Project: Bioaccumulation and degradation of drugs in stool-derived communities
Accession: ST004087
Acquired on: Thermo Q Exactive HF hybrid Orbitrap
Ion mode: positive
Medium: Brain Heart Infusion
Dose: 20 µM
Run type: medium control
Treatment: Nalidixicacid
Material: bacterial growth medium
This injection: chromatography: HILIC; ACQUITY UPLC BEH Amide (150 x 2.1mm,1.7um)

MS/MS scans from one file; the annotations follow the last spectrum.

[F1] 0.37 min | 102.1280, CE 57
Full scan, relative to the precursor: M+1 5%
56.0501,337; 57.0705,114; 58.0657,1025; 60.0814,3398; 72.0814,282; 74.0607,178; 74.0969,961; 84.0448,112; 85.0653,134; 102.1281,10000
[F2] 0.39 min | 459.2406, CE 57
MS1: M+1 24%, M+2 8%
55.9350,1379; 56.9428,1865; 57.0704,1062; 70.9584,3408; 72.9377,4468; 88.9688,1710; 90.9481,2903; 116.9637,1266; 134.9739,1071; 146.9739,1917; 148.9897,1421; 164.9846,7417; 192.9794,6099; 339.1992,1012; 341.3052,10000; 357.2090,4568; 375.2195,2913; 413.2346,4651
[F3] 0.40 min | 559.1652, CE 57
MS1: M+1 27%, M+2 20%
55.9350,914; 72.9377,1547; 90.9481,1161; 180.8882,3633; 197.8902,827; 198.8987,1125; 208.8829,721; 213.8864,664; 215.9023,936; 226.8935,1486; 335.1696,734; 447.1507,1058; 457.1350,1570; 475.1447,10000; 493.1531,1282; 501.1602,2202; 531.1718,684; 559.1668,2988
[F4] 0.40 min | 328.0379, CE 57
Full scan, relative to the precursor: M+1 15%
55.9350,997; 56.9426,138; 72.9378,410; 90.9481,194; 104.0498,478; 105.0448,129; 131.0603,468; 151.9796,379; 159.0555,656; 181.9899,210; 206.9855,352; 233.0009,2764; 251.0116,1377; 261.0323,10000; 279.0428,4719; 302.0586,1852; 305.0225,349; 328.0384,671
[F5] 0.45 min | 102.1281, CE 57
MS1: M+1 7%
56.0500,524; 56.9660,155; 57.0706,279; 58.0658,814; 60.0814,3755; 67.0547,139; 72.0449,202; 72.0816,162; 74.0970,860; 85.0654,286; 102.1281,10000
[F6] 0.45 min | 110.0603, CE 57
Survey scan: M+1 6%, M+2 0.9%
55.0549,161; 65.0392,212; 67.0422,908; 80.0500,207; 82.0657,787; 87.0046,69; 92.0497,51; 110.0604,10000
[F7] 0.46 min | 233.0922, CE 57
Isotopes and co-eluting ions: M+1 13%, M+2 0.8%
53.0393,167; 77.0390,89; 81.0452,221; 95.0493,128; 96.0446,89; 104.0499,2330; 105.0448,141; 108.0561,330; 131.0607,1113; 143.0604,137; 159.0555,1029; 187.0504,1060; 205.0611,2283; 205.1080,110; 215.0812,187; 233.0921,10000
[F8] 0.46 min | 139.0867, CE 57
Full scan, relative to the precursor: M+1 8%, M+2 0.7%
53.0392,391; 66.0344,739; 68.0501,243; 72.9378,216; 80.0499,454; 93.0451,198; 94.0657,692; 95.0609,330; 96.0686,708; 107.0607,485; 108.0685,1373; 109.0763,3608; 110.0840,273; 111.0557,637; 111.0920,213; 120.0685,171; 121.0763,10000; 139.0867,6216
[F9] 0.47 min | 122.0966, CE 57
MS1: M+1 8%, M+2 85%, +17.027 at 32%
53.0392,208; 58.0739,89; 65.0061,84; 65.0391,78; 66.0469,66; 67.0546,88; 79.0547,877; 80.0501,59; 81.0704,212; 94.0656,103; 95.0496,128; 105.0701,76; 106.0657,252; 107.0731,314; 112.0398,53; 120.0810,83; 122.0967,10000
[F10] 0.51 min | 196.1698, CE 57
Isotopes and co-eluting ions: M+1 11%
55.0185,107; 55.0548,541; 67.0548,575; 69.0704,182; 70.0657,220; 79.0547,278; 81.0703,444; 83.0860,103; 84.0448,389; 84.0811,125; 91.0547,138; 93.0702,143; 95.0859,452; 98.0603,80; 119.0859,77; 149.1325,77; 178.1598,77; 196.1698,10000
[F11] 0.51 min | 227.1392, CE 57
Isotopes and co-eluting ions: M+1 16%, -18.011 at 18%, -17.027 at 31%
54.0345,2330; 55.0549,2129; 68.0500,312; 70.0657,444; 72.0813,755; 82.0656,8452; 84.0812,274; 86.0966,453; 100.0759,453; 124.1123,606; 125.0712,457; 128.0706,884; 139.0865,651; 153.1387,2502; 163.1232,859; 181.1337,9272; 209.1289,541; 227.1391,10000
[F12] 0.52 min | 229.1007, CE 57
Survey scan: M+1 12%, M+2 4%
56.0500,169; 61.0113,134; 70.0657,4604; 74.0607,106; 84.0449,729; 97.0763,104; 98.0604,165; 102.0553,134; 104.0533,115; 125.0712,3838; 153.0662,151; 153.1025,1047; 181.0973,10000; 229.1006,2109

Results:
F1 (102.1280): Ion formula C6H16N+; adduct and structure open. Likely class: Organonitrogen compounds.
Peak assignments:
- 58.0657 C3H8N+
- 60.0814 C3H10N+
- 72.0814 C4H10N+
- 74.0969 C4H12N+
- 102.1281 C6H16N+ (precursor)
F2 (459.2406): Unassigned.
F3 (559.1652): No annotation.
F4 (328.0379): Not annotated.
F5 (102.1281): Ion formula C6H16N+; adduct and structure open.
Peak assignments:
- 57.0706 C4H9+
- 58.0658 C3H8N+
- 60.0814 C3H10N+
- 72.0816 C4H10N+
- 74.0970 C4H12N+
- 102.1281 C6H16N+ (precursor)
F6 (110.0603): Ion formula C6H8NO+; adduct and structure open. Likely class: Pyridines and derivatives. May be an in-source fragment.
Peak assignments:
- 55.0549 C4H7+
- 65.0392 C5H5+
- 80.0500 C5H6N+
- 82.0657 C5H8N+
- 92.0497 C6H6N+
- 110.0604 C6H8NO+ (precursor)
F7 (233.0922): nalidixic acid, C12H12N2O3, [M+H]+, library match (level 2). SMILES CCn1cc(C(=O)O)c(=O)c2ccc(C)nc21 A positional isomer or stereoisomer could give the same spectrum. Class: Organoheterocyclic compounds / Diazanaphthalenes.
Peak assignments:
- 53.0393 C4H5+
- 95.0493 C6H7O+
- 104.0499 C7H6N+
- 105.0448 C6H5N2+
- 131.0607 C8H7N2+
- 143.0604 C9H7N2+
- 159.0555 C9H7N2O+
- 187.0504 C10H7N2O2+
- 205.0611 C10H9N2O3+
- 215.0812 C12H11N2O2+
- 233.0921 C12H13N2O3+ (precursor)
F8 (139.0867): Likely formula C7H10N2O ([M+H]+, ion C7H11N2O+).
Peak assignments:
- 66.0344 C4H4N+
- 80.0499 C5H6N+
- 94.0657 C6H8N+
- 107.0607 C6H7N2+
- 108.0685 C6H8N2+•
- 109.0763 C6H9N2+
- 111.0557 C5H7N2O+
- 121.0763 C7H9N2+
- 139.0867 C7H11N2O+ (precursor)
Structure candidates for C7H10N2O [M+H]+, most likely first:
- 0.30 2-(3-methylpyrazin-2-yl)ethanol, Cc1nccnc1CCO
- 0.21 2-(6-methylpyrazin-2-yl)ethanol, Cc1cncc(CCO)n1
- 0.05 2-(5-methylpyrazin-2-yl)ethanol, Cc1cnc(CCO)cn1
- 0.03 3-(2-methyl-1H-imidazol-5-yl)prop-2-en-1-ol, Cc1ncc(C=CCO)[nH]1
- 0.41 none of these
F9 (122.0966): Likely formula C8H11N ([M+H]+, ion C8H12N+). Likely class: Pyridines and derivatives.
Peak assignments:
- 53.0392 C4H5+
- 65.0391 C5H5+
- 67.0546 C5H7+
- 79.0547 C6H7+
- 80.0501 C5H6N+
- 81.0704 C6H9+
- 94.0656 C6H8N+
- 105.0701 C8H9+
- 106.0657 C7H8N+
- 107.0731 C7H9N+•
- 122.0967 C8H12N+ (precursor)
Structure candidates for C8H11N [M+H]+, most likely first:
- 0.51 2,4,6-Trimethylpyridine, Cc1cc(C)nc(C)c1
- 0.06 2,3,6-trimethylpyridine, Cc1ccc(C)c(C)n1
- 0.43 none of these
F10 (196.1698): Likely formula C12H21NO ([M+H]+, ion C12H22NO+).
Peak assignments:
- 55.0185 C3H3O+
- 55.0548 C4H7+
- 67.0548 C5H7+
- 69.0704 C5H9+
- 70.0657 C4H8N+
- 79.0547 C6H7+
- 81.0703 C6H9+
- 83.0860 C6H11+
- 84.0448 C4H6NO+
- 84.0811 C5H10N+
- 91.0547 C7H7+
- 93.0702 C7H9+
- 95.0859 C7H11+
- 98.0603 C5H8NO+
- 119.0859 C9H11+
- 149.1325 C11H17+
- 178.1598 C12H20N+
- 196.1698 C12H22NO+ (precursor)
Structure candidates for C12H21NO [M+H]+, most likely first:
- 0.16 5-[(E)-oct-1-enyl]pyrrolidin-2-one, CCCCCCC=CC1CCC(=O)N1
- 0.84 none of these
F11 (227.1392): Likely formula C11H18N2O3 ([M+H]+, ion C11H19N2O3+).
Peak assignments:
- 54.0345 C3H4N+
- 55.0549 C4H7+
- 70.0657 C4H8N+
- 72.0813 C4H10N+
- 82.0656 C5H8N+
- 86.0966 C5H12N+
- 100.0759 C5H10NO+
- 124.1123 C8H14N+
- 125.0712 C6H9N2O+
- 128.0706 C6H10NO2+
- 139.0865 C7H11N2O+
- 153.1387 C9H17N2+
- 163.1232 C10H15N2+
- 181.1337 C10H17N2O+
- 209.1289 C11H17N2O2+
- 227.1391 C11H19N2O3+ (precursor)
Structure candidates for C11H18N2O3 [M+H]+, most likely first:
- 0.17 CC(C)C(NC(=O)C1=NCCCC1)C(=O)O (in silico)
- 0.83 none of these
F12 (229.1007): Ion formula C10H17N2O2S+; adduct and structure open.
Peak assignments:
- 70.0657 C4H8N+
- 84.0449 C4H6NO+
- 125.0712 C6H9N2O+
- 153.1025 C8H13N2O+
- 181.0973 C9H13N2O2+
- 229.1006 C10H17N2O2S+ (precursor)
